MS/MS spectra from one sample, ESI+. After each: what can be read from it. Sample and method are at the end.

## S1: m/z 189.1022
70.0654	6 = C4H8N+
86.0966	2
126.1277	3
130.0652	2
159.0917	11 = C10H11N2+ (CH2O lost)
171.0917	69 = C11H11N2+ (H2O lost)
172.0952	4
189.1023	100 = precursor
Assignment: C11H13N2O+; most likely C11H12N2O as [M+H]+. No structure assigned. Estimated probability 0.92. It comes off at 100 s.

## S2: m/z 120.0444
65.0389	12 = C5H5+ (C2HNO lost)
92.0494	79 = C6H6N+ (CO lost)
93.0527	3
110.0600	2
120.0444	100 = precursor
Assignment: C7H7NO2, seen as [M+H-H2O]+; assigned to 2-Aminobenzoic acid, Nc1ccccc1C(=O)O. Estimated probability 0.94. It comes off at 101 s.
Structure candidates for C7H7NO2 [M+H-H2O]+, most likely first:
  94% 2-Aminobenzoic acid, Nc1ccccc1C(=O)O
  6% none of these

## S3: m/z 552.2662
70.0654	100 = C4H8N+
120.0808	8 = C8H10N+
171.1129	31 = C8H15N2O2+
185.0921	9 = C8H13N2O3+
199.1078	41 = C9H15N2O3+
207.1129	22 = C11H15N2O2+
221.1133	12 = C8H17N2O5+
282.1445	14 = C13H20N3O4+
300.1549	12 = C13H22N3O5+
318.1659	55 = C13H24N3O6+
Assignment: C25H38N5O9+; most likely C25H37N5O9 as [M+H]+. No structure assigned. Likely class: Polypeptides. Estimated probability 0.97. It comes off at 102 s.
Structure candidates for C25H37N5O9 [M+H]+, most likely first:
  20% CC(O)C(NC(=O)C(NC(=O)C1CCCN1C(=O)C(Cc1ccccc1)NC(=O)C(N)CO)C(C)O)C(=O)O (in silico)
  80% none of these

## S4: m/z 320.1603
70.0654	86 = C4H8N+
86.0965	4
120.0808	8 = C8H10N+
127.0866	100 = C6H11N2O+
143.1179	3
155.0815	53 = C7H11N2O2+
166.0862	4
259.1439	4
263.1388	16 = C14H19N2O3+ (C2H3NO lost)
320.1594	7 = precursor
Assignment: Ion formula C16H22N3O4+; adduct and structure open. Estimated probability 1.00. It comes off at 103 s.

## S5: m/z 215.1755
72.0810	23 = C4H10N+
86.0965	24 = C5H12N+
114.0913	64 = C6H12NO+
128.1069	30 = C7H14NO+ (C4H9NO lost)
131.1179	76 = C6H15N2O+ (C5H8O lost)
145.1335	49 = C7H17N2O+ (C4H6O lost)
172.1332	24 = C9H18NO2+ (C2H5N lost)
180.1382	28 = C11H18NO+ (H2O + NH3 lost)
198.1488	100 = C11H20NO2+ (NH3 lost)
215.1753	30 = precursor
Assignment: C11H23N2O2+; most likely C11H22N2O2 as [M+H]+. No structure assigned. Estimated probability 0.92. It comes off at 105 s.
Structure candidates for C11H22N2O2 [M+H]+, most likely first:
  14% N-(4-acetamidobutyl)pentanamide, CCCCC(=O)NCCCCNC(C)=O (in silico)
  3% N-(4-acetamidobutyl)-3-methylbutanamide, CC(=O)NCCCCNC(=O)CC(C)C (in silico)
  83% none of these

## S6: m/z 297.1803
70.0654	12 = C4H8N+
86.0965	7 = C5H12N+
116.0706	9 = C5H10NO2+
126.0221	6
180.1018	19 = C10H14NO2+
220.1001	7
237.1601	8 = C13H21N2O2+ (C2H4O2 lost)
238.1107	10
279.1700	13 = C15H23N2O3+ (H2O lost)
297.1804	100 = precursor
Assignment: Best ion formula, uncertain: C15H25N2O4+. Estimated probability 0.80. It comes off at 105 s.

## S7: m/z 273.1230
58.0656	6 = C3H8N+
86.0965	3
110.0713	3
120.0808	3
145.0761	4
159.0918	7 = C10H11N2+
211.1230	100 = C14H15N2+ (CH2O3 lost)
212.1265	7
213.1022	11 = C13H13N2O+ (C2H4O2 lost)
273.1230	47 = precursor
Assignment: C15H17N2O3+; most likely C15H16N2O3 as [M+H]+. No structure assigned. Estimated probability 0.70. It comes off at 105 s.
Structure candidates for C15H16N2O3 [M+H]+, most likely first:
  10% O=C(O)CC1(O)CCCc2c1cnn2-c1ccccc1 (in silico)
  90% none of these

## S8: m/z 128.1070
55.0547	5 = C4H7+ (C3H7NO lost)
57.0703	13 = C4H9+ (C3H5NO lost)
69.0702	23 = C5H9+ (C2H5NO lost)
72.0447	46 = C3H6NO+ (C4H8 lost)
82.0652	9 = C5H8N+ (C2H6O lost)
83.0856	5 = C6H11+ (CH3NO lost)
84.0809	11 = C5H10N+ (C2H4O lost)
86.0965	100 = C5H12N+ (C2H2O lost)
110.0964	25 = C7H12N+ (H2O lost)
128.1070	78 = precursor
Assignment: Ion formula C7H14NO+; adduct and structure open. Estimated probability 1.00. Co-elutes with S5, which gives this ion as a fragment: possibly formed in the source. It comes off at 106 s.

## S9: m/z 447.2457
70.0654	9 = C4H8N+
72.0810	13 = C4H10N+
86.0965	100 = C5H12N+
132.1019	18 = C6H14NO2+
173.1285	14 = C8H17N2O2+
183.1128	10 = C9H15N2O2+
201.1233	25 = C9H17N2O3+
219.1340	27 = C9H19N2O4+
229.1183	18 = C10H17N2O4+
316.1503	13 = C13H22N3O6+
Assignment: C19H35N4O8+; most likely C19H34N4O8 as [M+H]+. No structure assigned. Likely class: Polypeptides. Estimated probability 0.92. It comes off at 106 s.
Structure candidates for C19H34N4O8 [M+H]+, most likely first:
  8% CCC(C)C(NC(=O)C(CO)NC(=O)C(CC(=O)O)NC(=O)C(N)CC(C)C)C(=O)O (in silico)
  4% CC(C)CC(N)C(=O)NC(CC(=O)O)C(=O)NC(CO)C(=O)NC(CC(C)C)C(=O)O (in silico)
  88% none of these

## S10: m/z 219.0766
86.0965	12
159.0917	26
160.0757	44 = C10H10NO+ (CHNO2 lost)
173.0710	35 = C10H9N2O+ (CH2O2 lost)
177.1023	13
201.0658	100 = C11H9N2O2+ (H2O lost)
201.1021	10
202.0691	5
202.0893	5
219.0766	48 = precursor
Assignment: C11H11N2O3+; most likely C11H10N2O3 as [M+H]+. No structure assigned. Estimated probability 0.95. It comes off at 107 s.
Structure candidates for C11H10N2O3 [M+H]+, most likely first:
  41% O=C(O)CCc1nc2ccccc2c(=O)[nH]1
  12% 3-(3-oxo-4H-quinoxalin-2-yl)propanoic acid, O=C(O)CCc1nc2ccccc2[nH]c1=O
  47% none of these

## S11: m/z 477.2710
70.0654	11 = C4H8N+
72.0810	36 = C4H10N+
116.0706	62 = C5H10NO2+
136.0757	100 = C8H10NO+
171.1492	46 = C9H19N2O+
199.1441	45 = C10H19N2O2+
215.1390	6 = C10H19N2O3+
279.1335	55 = C14H19N2O4+
317.1858	6 = C18H25N2O3+
362.2079	6 = C19H28N3O4+
Assignment: C24H37N4O6+; most likely C24H36N4O6 as [M+H]+. No structure assigned. Estimated probability 1.00. It comes off at 110 s.
Structure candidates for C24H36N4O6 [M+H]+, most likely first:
  22% CC(C)C(N)C(=O)NC(C(=O)NC(Cc1ccc(O)cc1)C(=O)N1CCCC1C(=O)O)C(C)C (in silico)
  78% none of these

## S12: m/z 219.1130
86.0965	23
132.0808	6 = C9H10N+ (C3H5NO2 lost)
132.1019	9
159.0917	59 = C10H11N2+ (C2H4O2 lost)
160.0758	100 = C10H10NO+ (C2H5NO lost)
161.0790	4
177.1022	33 = C10H13N2O+ (C2H2O lost)
201.1020	15 = C12H13N2O+ (H2O lost)
202.0862	20 = C12H12NO2+ (NH3 lost)
219.1134	13 = precursor
Assignment: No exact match. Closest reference: C5:0 Serotonin, CCCCC(=O)NCCc1c[nH]c2ccc(O)cc12 ([M+H]+ 261.1598), shifted by -42.0470 (-C3H6). So [M+H]+ of C12H14N2O2. The formula is firmer than the structure. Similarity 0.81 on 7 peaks. It comes off at 111 s.

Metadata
Source given for the study: environmental samples
Instrument: Q Exactive
Preparation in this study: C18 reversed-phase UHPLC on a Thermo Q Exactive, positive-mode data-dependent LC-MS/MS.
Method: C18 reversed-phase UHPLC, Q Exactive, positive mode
Data set: EMP 500 Metabolomics
MassIVE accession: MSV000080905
